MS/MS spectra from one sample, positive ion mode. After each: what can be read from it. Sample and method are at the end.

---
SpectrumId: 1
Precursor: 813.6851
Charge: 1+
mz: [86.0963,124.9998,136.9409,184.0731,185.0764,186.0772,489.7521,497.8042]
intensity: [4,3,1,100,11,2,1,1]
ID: [M+H]+ of SM 42:2;O2, C47H93N2O6P (rule-based lipid annotation). tR 42.6 min.
Peaks:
184.0731: C5H15NO4P+

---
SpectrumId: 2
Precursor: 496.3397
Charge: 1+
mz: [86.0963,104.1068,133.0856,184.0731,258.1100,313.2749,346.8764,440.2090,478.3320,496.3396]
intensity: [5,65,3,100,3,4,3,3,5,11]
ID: lysophosphatidylcholine; LPC 16:0; C24H50NO7P; [M+H]+. tR 42.6 min.
Peaks:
496.3396: C24H51NO7P+ precursor
184.0731: C5H15NO4P+
104.1068: C5H14NO+
86.0963: C5H12N+

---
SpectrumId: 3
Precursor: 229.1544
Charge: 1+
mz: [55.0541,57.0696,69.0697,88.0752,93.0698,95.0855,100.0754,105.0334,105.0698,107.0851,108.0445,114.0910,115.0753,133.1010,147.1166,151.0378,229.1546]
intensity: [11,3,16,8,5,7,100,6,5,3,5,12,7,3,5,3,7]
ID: Tentative composition C11H21N2O3+. Confidence 0.81. tR 42.5 min.
Peaks:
229.1546: C11H21N2O3+ precursor
115.0753: C6H11O2+ (C5H10N2O lost)
114.0910: C6H12NO+ (C5H9NO2 lost)
108.0445: C6H6NO+ (C5H15NO2 lost)
105.0698: C8H9+ (C3H12N2O3 lost)
105.0334: C7H5O+ (C4H16N2O2 lost)
100.0754: C5H10NO+ (C6H11NO2 lost)
95.0855: C7H11+ (C4H10N2O3 lost)
93.0698: C7H9+ (C4H12N2O3 lost)
88.0752: C4H10NO+ (C7H11NO2 lost)
69.0697: C5H9+ (C6H12N2O3 lost)
55.0541: C4H7+ (C7H14N2O3 lost)

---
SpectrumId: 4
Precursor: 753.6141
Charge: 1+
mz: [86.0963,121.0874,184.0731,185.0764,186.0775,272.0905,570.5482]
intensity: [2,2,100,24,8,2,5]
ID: Not annotated. tR 42.6 min.

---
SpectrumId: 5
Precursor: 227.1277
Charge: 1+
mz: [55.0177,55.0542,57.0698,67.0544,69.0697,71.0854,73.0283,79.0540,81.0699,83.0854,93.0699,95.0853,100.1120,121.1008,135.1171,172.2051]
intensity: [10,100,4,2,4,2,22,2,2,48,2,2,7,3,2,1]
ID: Composition C12H19O4+; not identified further. Confidence 1.00. tR 42.6 min.
Peaks:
83.0854: C6H11+ (C6H8O4 lost)
73.0283: C3H5O2+ (C9H14O2 lost)
57.0698: C4H9+ (C8H10O4 lost)
55.0542: C4H7+ (C8H12O4 lost)
55.0177: C3H3O+ (C9H16O3 lost)

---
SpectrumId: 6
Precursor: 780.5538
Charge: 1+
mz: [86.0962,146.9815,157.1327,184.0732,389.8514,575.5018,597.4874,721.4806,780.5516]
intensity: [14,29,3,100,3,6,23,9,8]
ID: Composition C42H80NNaO8P+; not identified further. Class: Glycerophospholipids. Confidence 0.99. tR 42.5 min.
Peaks:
780.5516: C42H80NNaO8P+ precursor
597.4874: C39H65O4+ (C3H15NNaO4P lost)
575.5018: C37H67O4+
146.9815: C2H5NaO4P+
86.0962: C5H12N+

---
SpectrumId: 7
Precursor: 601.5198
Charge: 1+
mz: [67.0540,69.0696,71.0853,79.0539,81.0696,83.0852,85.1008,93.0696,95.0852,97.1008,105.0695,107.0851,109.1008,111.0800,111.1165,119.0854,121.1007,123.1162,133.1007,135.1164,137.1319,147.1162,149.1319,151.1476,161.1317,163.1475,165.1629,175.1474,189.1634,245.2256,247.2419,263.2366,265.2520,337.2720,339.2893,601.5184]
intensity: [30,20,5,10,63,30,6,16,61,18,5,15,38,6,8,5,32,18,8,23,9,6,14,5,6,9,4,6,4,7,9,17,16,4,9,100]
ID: Composition C39H69O4+; not identified further. Class: Glycerolipids. Confidence 1.00. tR 42.6 min.
Peaks:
601.5184: C39H69O4+ precursor
339.2893: C21H39O3+
337.2720: C21H37O3+
265.2520: C18H33O+
263.2366: C18H31O+
247.2419: C18H31+
245.2256: C18H29+
189.1634: C14H21+
175.1474: C13H19+
165.1629: C12H21+
163.1475: C12H19+
161.1317: C12H17+
151.1476: C11H19+
149.1319: C11H17+
147.1162: C11H15+
137.1319: C10H17+
135.1164: C10H15+
133.1007: C10H13+
123.1162: C9H15+
121.1007: C9H13+
119.0854: C9H11+
111.1165: C8H15+
111.0800: C7H11O+
109.1008: C8H13+
107.0851: C8H11+
105.0695: C8H9+
97.1008: C7H13+
95.0852: C7H11+
93.0696: C7H9+
85.1008: C6H13+
83.0852: C6H11+
81.0696: C6H9+
79.0539: C6H7+
71.0853: C5H11+
69.0696: C5H9+
67.0540: C5H7+

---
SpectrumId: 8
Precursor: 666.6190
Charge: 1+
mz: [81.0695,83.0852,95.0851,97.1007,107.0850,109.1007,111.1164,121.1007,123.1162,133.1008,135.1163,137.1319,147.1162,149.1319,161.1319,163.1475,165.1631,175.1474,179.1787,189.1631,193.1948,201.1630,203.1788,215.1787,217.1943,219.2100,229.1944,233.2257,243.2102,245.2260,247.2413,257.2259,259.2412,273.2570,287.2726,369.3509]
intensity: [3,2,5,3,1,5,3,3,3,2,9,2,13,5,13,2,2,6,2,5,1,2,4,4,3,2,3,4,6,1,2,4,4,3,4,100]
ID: [M+NH4]+ of CE 18:2, C45H76O2 (rule-based lipid annotation). tR 42.6 min.
Peaks:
369.3509: C27H45+
287.2726: C21H35+
259.2412: C19H31+
243.2102: C18H27+
233.2257: C17H29+
215.1787: C16H23+
203.1788: C15H23+
189.1631: C14H21+
175.1474: C13H19+
161.1319: C12H17+
149.1319: C11H17+
147.1162: C11H15+
135.1163: C10H15+
109.1007: C8H13+
95.0851: C7H11+

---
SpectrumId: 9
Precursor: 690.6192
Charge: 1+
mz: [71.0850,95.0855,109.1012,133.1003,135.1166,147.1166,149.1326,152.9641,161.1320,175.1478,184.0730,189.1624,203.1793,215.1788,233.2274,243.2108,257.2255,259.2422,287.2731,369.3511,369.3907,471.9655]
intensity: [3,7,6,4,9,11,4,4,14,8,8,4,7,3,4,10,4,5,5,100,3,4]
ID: Lipid: CE 20:4 (C47H76O2, [M+NH4]+). Double-bond position and branching are not determined. tR 42.6 min.
Peaks:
369.3511: C27H45+
287.2731: C21H35+
259.2422: C19H31+
257.2255: C19H29+
243.2108: C18H27+
203.1793: C15H23+
175.1478: C13H19+
161.1320: C12H17+
149.1326: C11H17+
147.1166: C11H15+
135.1166: C10H15+
109.1012: C8H13+
95.0855: C7H11+

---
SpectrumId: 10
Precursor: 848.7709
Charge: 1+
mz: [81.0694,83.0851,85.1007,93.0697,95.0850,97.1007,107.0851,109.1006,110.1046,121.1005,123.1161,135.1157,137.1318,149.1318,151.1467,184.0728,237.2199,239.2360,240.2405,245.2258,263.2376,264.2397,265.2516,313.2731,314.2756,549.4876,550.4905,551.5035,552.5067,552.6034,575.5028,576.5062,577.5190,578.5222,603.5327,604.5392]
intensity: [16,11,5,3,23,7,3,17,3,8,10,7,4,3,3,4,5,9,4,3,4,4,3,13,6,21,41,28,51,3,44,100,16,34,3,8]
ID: triacylglycerol; TG 50:2; C53H98O6; [M+NH4]+. tR 42.5 min.
Peaks:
577.5190: C37H69O4+
575.5028: C37H67O4+
551.5035: C35H67O4+
549.4876: C35H65O4+
313.2731: C19H37O3+
239.2360: C16H31O+
237.2199: C16H29O+
137.1318: C10H17+
135.1157: C10H15+
123.1161: C9H15+
121.1005: C9H13+
109.1006: C8H13+
97.1007: C7H13+
95.0850: C7H11+
85.1007: C6H13+
83.0851: C6H11+
81.0694: C6H9+

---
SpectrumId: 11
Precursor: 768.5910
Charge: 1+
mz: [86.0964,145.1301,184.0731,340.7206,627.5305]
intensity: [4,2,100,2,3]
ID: [M+H]+ of PC O-36:4, C44H82NO7P (rule-based lipid annotation). Only the total of carbons and double bonds is known. tR 42.6 min.
Peaks:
184.0731: C5H15NO4P+

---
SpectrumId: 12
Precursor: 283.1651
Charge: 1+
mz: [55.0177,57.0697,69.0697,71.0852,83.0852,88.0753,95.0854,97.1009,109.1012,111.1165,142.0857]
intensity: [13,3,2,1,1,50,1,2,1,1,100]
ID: Tentative composition C14H23N2O4+. Confidence 0.74. tR 42.6 min.
Peaks:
142.0857: C7H12NO2+ (C7H11NO2 lost)
88.0753: C4H10NO+ (C10H13NO3 lost)
55.0177: C3H3O+

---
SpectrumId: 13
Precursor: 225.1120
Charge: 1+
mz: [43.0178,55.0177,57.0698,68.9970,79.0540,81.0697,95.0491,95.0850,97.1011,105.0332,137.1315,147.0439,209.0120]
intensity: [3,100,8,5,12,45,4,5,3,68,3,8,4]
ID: Composition C12H17O4+; not identified further. Confidence 0.99. tR 42.6 min.
Peaks:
147.0439: C9H7O2+ (C3H10O2 lost)
105.0332: C7H5O+ (C5H12O3 lost)
95.0850: C7H11+ (C5H6O4 lost)
95.0491: C6H7O+ (C6H10O3 lost)
81.0697: C6H9+ (C6H8O4 lost)
79.0540: C6H7+ (C6H10O4 lost)
68.9970: C3HO2+ (C9H16O2 lost)
57.0698: C4H9+ (C8H8O4 lost)
55.0177: C3H3O+ (C9H14O3 lost)

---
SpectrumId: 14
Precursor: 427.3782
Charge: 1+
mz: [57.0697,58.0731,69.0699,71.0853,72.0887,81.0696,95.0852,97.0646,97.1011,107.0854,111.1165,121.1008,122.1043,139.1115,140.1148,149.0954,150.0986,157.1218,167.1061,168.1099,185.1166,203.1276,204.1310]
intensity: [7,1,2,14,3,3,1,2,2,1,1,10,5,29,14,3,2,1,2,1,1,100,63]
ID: Likely formula C26H50O4 ([M+H]+, ion C26H51O4+). Class: Fatty Acyls. Confidence 0.99. tR 42.7 min.
Structure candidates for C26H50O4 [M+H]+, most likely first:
bis (2ethylhexyl) sebacate, CCCCC(CC)COC(=O)CCCCCCCCC(=O)OCC(CC)CCCC: 30%
Dioctyl sebacate, CCCCCCCCOC(=O)CCCCCCCCC(=O)OCCCCCCCC: 18%
bis(6-methylheptyl) decanedioate, CC(C)CCCCCOC(=O)CCCCCCCCC(=O)OCCCCCC(C)C: 5%
bis(2-ethylhexyl) 2-ethyloctanedioate, CCCCC(CC)COC(=O)CCCCCC(CC)C(=O)OCC(CC)CCCC: 4%
none of these: 43%
Peaks:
203.1276: C10H19O4+
139.1115: C9H15O+
121.1008: C9H13+
71.0853: C5H11+
57.0697: C4H9+

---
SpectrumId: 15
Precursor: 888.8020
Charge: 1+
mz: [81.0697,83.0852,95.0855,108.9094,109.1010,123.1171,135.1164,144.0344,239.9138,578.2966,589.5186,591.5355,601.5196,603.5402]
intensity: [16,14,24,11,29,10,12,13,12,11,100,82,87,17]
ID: triacylglycerol; TG 53:3; C56H102O6; [M+NH4]+. tR 42.5 min.
Peaks:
601.5196: C39H69O4+
589.5186: C38H69O4+
135.1164: C10H15+
123.1171: C9H15+
109.1010: C8H13+
95.0855: C7H11+
83.0852: C6H11+
81.0697: C6H9+

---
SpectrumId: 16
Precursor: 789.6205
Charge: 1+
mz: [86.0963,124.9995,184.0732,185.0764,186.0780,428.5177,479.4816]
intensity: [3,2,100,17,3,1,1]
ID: Not annotated. tR 42.5 min.

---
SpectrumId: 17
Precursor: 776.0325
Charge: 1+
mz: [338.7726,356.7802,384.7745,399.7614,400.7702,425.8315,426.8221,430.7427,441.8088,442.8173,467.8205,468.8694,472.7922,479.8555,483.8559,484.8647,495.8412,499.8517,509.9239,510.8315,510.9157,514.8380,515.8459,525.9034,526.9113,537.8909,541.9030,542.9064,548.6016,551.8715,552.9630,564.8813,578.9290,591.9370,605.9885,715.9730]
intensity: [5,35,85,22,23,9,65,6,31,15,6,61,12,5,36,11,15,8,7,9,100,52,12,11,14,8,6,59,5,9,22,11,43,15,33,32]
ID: No confident match or formula. tR 42.5 min.

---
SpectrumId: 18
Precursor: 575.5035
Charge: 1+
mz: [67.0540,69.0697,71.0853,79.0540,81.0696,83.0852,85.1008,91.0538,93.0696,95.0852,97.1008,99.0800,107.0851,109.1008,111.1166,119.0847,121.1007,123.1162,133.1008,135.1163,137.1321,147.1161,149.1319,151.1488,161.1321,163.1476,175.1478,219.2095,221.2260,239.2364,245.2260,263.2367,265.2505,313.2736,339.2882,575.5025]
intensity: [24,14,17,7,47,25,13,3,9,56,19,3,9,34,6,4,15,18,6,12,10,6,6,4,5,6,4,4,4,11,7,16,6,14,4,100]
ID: Composition C37H67O4+; not identified further. Class: Glycerolipids. Confidence 1.00. tR 42.5 min.
Peaks:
575.5025: C37H67O4+ precursor
339.2882: C21H39O3+
313.2736: C19H37O3+
263.2367: C18H31O+
245.2260: C18H29+
239.2364: C16H31O+
221.2260: C16H29+
219.2095: C16H27+
175.1478: C13H19+
163.1476: C12H19+
161.1321: C12H17+
149.1319: C11H17+
147.1161: C11H15+
137.1321: C10H17+
135.1163: C10H15+
133.1008: C10H13+
123.1162: C9H15+
121.1007: C9H13+
119.0847: C9H11+
111.1166: C8H15+
109.1008: C8H13+
107.0851: C8H11+
99.0800: C6H11O+
97.1008: C7H13+
95.0852: C7H11+
93.0696: C7H9+
91.0538: C7H7+
85.1008: C6H13+
83.0852: C6H11+
81.0696: C6H9+
79.0540: C6H7+
71.0853: C5H11+
69.0697: C5H9+
67.0540: C5H7+

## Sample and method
Source: Homo sapiens
Instrument: Orbitrap Eclipse
Preparation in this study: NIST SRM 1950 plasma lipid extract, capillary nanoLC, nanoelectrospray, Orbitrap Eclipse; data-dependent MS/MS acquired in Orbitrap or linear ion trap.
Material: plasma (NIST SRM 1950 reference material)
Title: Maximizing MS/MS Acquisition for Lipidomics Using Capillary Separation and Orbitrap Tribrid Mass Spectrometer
Keywords: lipidomics, nanoLC, tribrid instrument
Accession: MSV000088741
